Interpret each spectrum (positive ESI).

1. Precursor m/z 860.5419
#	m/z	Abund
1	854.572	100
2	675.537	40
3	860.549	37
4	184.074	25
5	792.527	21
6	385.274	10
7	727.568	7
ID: PS 42:8, C48H78NO10P, [M+H]+; phosphatidylserine by its class-specific fragments. Retention time: 329 s.
Peaks: 675.537: C45H71O4+; 860.549: precursor

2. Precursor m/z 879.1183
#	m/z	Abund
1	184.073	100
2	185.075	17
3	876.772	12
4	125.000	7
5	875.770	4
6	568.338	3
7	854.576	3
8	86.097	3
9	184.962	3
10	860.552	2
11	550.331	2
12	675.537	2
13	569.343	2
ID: Unknown. Retention time: 330 s.

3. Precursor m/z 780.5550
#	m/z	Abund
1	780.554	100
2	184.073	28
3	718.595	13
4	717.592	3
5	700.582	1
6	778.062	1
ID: [M+H]+ of PC 36:5, C44H78NO8P (rule-based lipid annotation). Retention time: 340 s.
Peaks: 184.073: C5H15NO4P+; 780.554: precursor

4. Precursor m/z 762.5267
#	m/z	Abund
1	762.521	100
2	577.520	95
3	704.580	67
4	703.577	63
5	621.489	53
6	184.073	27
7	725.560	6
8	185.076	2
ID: [M+H]+ of PS 34:1, C40H76NO10P (rule-based lipid annotation). Sum composition; the individual chains are not resolved. Retention time: 347 s.
Peaks: 577.520: C37H69O4+; 621.489: C34H70O7P+; 762.521: precursor

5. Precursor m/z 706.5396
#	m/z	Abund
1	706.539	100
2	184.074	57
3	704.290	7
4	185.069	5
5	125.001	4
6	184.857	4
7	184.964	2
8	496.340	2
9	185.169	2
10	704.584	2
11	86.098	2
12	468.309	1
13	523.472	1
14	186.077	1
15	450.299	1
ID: PC 30:0, C38H76NO8P, [M+H]+; phosphatidylcholine by its class-specific fragments. Retention time: 350 s.
Peaks: 125.001: C2H6O4P+; 184.074: C5H15NO4P+; 496.340: C24H51NO7P+; 706.539: precursor

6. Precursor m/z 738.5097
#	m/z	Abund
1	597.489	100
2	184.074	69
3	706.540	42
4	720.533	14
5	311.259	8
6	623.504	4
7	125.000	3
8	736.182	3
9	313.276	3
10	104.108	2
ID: The ion is C41H73NO8P+. Class: Glycerophospholipids. Retention time: 350 s.
Peaks: 184.074: C5H15NO4P+; 311.259: C19H35O3+; 597.489: C39H65O4+

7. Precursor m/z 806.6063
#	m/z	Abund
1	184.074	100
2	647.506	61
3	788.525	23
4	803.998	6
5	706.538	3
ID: Tentative composition C47H85NO7P+. Class: Glycerophospholipids. Retention time: 351 s.
Peaks: 184.074: C5H15NO4P+

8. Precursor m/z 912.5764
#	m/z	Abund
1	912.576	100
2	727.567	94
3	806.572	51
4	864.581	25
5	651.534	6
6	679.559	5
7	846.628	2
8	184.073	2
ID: Lipid: PS 46:10 (C52H82NO10P, [M+H]+). Retention time: 351 s.

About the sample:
Source: Mus musculus
Sample: material: retinal tissue; genotype: Abca1/Abcg1 double knockout, rod specific; time: 1 year old
Study: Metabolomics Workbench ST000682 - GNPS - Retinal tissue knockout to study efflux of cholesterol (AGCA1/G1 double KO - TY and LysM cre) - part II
